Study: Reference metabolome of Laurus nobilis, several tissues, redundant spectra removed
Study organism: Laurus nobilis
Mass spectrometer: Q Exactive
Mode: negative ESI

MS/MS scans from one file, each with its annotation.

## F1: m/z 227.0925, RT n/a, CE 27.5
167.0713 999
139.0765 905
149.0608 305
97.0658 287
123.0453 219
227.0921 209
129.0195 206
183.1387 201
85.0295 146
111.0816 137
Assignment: Ion formula C11H15O5-; adduct and structure open.
Peak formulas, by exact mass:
227.0921 = precursor
167.0713 = C9H11O3- (C2H4O2 lost)
149.0608 = C9H9O2- (C2H6O3 lost)
139.0765 = C8H11O2- (C3H4O3 lost)
129.0195 = C5H5O4- (C6H10O lost)
123.0453 = C7H7O2-
111.0816 = C7H11O-
97.0658 = C6H9O-
85.0295 = C4H5O2-

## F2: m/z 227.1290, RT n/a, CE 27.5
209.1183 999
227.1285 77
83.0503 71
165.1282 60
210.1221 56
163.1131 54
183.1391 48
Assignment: C12H19O4-; most likely C12H20O4 as [M-H]-. No structure assigned.
Peak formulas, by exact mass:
227.1285 = precursor
209.1183 = C12H17O3- (H2O lost)
183.1391 = C11H19O2- (CO2 lost)
165.1282 = C11H17O- (CH2O3 lost)
163.1131 = C11H15O- (CH2O2 + H2O lost)
83.0503 = C5H7O-

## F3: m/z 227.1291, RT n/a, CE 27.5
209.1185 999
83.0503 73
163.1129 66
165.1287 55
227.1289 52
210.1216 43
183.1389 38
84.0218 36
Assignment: C12H19O4-; most likely C12H20O4 as [M-H]-. No structure assigned.
Peak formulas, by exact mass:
227.1289 = precursor
209.1185 = C12H17O3- (H2O lost)
165.1287 = C11H17O- (CH2O3 lost)
163.1129 = C11H15O- (CH2O2 + H2O lost)
83.0503 = C5H7O-

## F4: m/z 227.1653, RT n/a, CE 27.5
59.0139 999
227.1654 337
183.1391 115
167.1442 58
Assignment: C13H23O3-; most likely C13H24O3 as [M-H]-. No structure assigned.
Peak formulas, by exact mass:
227.1654 = precursor
183.1391 = C11H19O2- (C2H4O lost)
167.1442 = C11H19O- (C2H4O2 lost)
59.0139 = C2H3O2-

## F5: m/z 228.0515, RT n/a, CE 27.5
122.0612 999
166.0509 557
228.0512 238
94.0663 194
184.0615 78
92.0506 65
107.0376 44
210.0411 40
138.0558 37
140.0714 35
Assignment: C9H10NO6-; most likely C9H11NO6 as [M-H]-. No structure assigned. Likely class: Carboxylic acids and derivatives.
Chance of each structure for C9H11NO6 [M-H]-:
2-aminobicyclo[3.1.0]hexane-2,4,6-tricarboxylic acid, NC1(C(=O)O)CC(C(=O)O)C2C(C(=O)O)C21, p=16%
5-(L-alanin-3-yl)-2-hydroxy-cis,cis-muconate 6-semialdehyde, NC(CC(C=O)=CC=C(O)C(=O)O)C(=O)O, p=5%
4-(L-alanin-3-yl)-2-hydroxy-cis,cis-muconate 6-semialdehyde, NC(CC(=CC=O)C=C(O)C(=O)O)C(=O)O, p=3%
none of these, p=76%
Peak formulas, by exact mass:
228.0512 = precursor
210.0411 = C9H8NO5- (H2O lost)
184.0615 = C8H10NO4- (CO2 lost)
166.0509 = C8H8NO3- (CH2O3 lost)
122.0612 = C7H8NO-
94.0663 = C6H8N-
92.0506 = C6H6N-

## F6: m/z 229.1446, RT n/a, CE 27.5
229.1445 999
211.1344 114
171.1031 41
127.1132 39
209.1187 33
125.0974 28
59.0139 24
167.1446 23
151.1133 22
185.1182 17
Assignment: Ion formula C12H21O4-; adduct and structure open.
Peak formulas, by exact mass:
229.1445 = precursor
211.1344 = C12H19O3- (H2O lost)
185.1182 = C10H17O3- (C2H4O lost)
171.1031 = C9H15O3- (C3H6O lost)
167.1446 = C11H19O- (CH2O3 lost)
151.1133 = C10H15O- (C2H6O3 lost)
127.1132 = C8H15O-
125.0974 = C8H13O-
59.0139 = C2H3O2-

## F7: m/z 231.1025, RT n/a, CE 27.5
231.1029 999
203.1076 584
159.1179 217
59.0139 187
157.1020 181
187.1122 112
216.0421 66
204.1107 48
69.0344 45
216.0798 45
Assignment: Ion formula C14H15O3-; adduct and structure open.
Peak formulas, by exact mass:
231.1029 = precursor
203.1076 = C13H15O2- (CO lost)
159.1179 = C12H15- (C2O3 lost)
157.1020 = C12H13- (C2H2O3 lost)
69.0344 = C4H5O-
59.0139 = C2H3O2-

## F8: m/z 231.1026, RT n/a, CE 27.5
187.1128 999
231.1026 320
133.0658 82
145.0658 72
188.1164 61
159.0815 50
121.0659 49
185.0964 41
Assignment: Ion formula C14H15O3-; adduct and structure open.
Peak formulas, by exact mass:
231.1026 = precursor
187.1128 = C13H15O- (CO2 lost)
159.0815 = C11H11O- (C3H4O2 lost)
145.0658 = C10H9O- (C4H6O2 lost)
133.0658 = C9H9O- (C5H6O2 lost)
121.0659 = C8H9O-

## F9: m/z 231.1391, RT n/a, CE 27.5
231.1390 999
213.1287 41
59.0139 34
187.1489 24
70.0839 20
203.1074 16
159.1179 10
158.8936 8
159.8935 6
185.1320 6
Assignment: Ion formula C15H19O2-; adduct and structure open.
Peak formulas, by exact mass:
231.1390 = precursor
213.1287 = C15H17O- (H2O lost)
203.1074 = C13H15O2- (C2H4 lost)
187.1489 = C14H19- (CO2 lost)
159.1179 = C12H15- (C3H4O2 lost)
59.0139 = C2H3O2-

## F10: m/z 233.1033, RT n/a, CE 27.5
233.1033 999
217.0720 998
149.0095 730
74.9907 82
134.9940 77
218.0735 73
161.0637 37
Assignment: Unknown.

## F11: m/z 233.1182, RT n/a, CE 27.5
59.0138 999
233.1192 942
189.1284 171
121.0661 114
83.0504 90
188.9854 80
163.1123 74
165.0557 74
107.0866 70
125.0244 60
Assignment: C14H17O3-; most likely C14H18O3 as [M-H]-. No structure assigned.
Peak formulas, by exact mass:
233.1192 = precursor
189.1284 = C13H17O- (CO2 lost)
165.0557 = C9H9O3- (C5H8 lost)
163.1123 = C11H15O- (C3H2O2 lost)
125.0244 = C6H5O3-
121.0661 = C8H9O-
107.0866 = C8H11-
83.0504 = C5H7O-
59.0138 = C2H3O2-

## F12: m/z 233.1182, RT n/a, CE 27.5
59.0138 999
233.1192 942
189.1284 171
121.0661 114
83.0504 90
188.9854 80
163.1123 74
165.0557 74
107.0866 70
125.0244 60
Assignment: C14H17O3-; most likely C14H18O3 as [M-H]-. No structure assigned.
Peak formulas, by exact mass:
233.1192 = precursor
189.1284 = C13H17O- (CO2 lost)
165.0557 = C9H9O3- (C5H8 lost)
163.1123 = C11H15O- (C3H2O2 lost)
125.0244 = C6H5O3-
121.0661 = C8H9O-
107.0866 = C8H11-
83.0504 = C5H7O-
59.0138 = C2H3O2-

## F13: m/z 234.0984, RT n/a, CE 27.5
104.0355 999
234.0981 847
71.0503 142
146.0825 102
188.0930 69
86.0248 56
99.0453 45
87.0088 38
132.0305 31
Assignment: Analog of Hopantenic acid (CC(C)(CO)C(O)C(=O)NCCCC(=O)O); mass difference +1.9793, +O -CH2. Formula C9H17NO6, [M-H]-. The formula is firmer than the structure.
Peak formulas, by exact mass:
234.0981 = precursor
146.0825 = C6H12NO3- (C3H4O3 lost)
132.0305 = C4H6NO4-
104.0355 = C3H6NO3-
99.0453 = C5H7O2-
86.0248 = C3H4NO2-
71.0503 = C4H7O-

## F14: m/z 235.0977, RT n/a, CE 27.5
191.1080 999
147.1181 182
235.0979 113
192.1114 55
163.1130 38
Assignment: C13H15O4-; most likely C13H16O4 as [M-H]-. No structure assigned.
Chance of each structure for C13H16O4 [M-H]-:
CC=CC=CCC1=C(CCC(=O)O)C(=O)OC1 (in silico), p=13%
CCCC=C1C=CC(C)(C(=O)O)C=C1C(=O)O, p=5%
none of these, p=82%
Peak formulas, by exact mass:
235.0979 = precursor
191.1080 = C12H15O2- (CO2 lost)
147.1181 = C11H15- (C2O4 lost)

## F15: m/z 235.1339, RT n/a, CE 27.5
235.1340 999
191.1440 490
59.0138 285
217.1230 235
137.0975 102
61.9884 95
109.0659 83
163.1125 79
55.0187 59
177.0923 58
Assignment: Ion formula C14H19O3-; adduct and structure open.
Peak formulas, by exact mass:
235.1340 = precursor
217.1230 = C14H17O2- (H2O lost)
191.1440 = C13H19O- (CO2 lost)
177.0923 = C11H13O2- (C3H6O lost)
163.1125 = C11H15O- (C3H4O2 lost)
137.0975 = C9H13O- (C5H6O2 lost)
109.0659 = C7H9O-
59.0138 = C2H3O2-
55.0187 = C3H3O-

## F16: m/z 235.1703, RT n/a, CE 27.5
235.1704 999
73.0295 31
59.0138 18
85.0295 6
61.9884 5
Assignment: Ion formula C15H23O2-; adduct and structure open. Likely class: Prenol lipids.
Peak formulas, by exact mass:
235.1704 = precursor
85.0295 = C4H5O2-
73.0295 = C3H5O2-
59.0138 = C2H3O2-

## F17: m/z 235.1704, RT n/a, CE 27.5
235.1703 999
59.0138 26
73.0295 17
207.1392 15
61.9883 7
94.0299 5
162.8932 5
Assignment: Ion formula C15H23O2-; adduct and structure open.
Peak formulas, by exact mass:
235.1703 = precursor
207.1392 = C13H19O2- (C2H4 lost)
73.0295 = C3H5O2-
59.0138 = C2H3O2-

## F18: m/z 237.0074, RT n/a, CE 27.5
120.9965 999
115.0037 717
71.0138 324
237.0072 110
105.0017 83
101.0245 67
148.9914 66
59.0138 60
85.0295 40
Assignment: Ion formula C7H9O7S-; adduct and structure open.
Peak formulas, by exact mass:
237.0072 = precursor
148.9914 = C4H5O4S- (C3H4O3 lost)
120.9965 = C3H5O3S-
115.0037 = C4H3O4-
105.0017 = C3H5O2S-
101.0245 = C4H5O3-
85.0295 = C4H5O2-
71.0138 = C3H3O2-
59.0138 = C2H3O2-

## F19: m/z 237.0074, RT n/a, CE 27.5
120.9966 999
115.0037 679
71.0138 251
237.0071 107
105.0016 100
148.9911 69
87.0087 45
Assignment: Ion formula C7H9O7S-; adduct and structure open.
Peak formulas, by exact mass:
237.0071 = precursor
148.9911 = C4H5O4S- (C3H4O3 lost)
120.9966 = C3H5O3S-
115.0037 = C4H3O4-
105.0016 = C3H5O2S-
87.0087 = C3H3O3-
71.0138 = C3H3O2-

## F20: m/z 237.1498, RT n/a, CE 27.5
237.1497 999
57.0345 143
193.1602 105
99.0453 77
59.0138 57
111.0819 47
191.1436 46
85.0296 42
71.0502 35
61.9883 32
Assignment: Ion formula C14H21O3-; adduct and structure open.
Peak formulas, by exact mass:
237.1497 = precursor
193.1602 = C13H21O- (CO2 lost)
111.0819 = C7H11O-
99.0453 = C5H7O2-
85.0296 = C4H5O2-
71.0502 = C4H7O-
59.0138 = C2H3O2-
57.0345 = C3H5O-
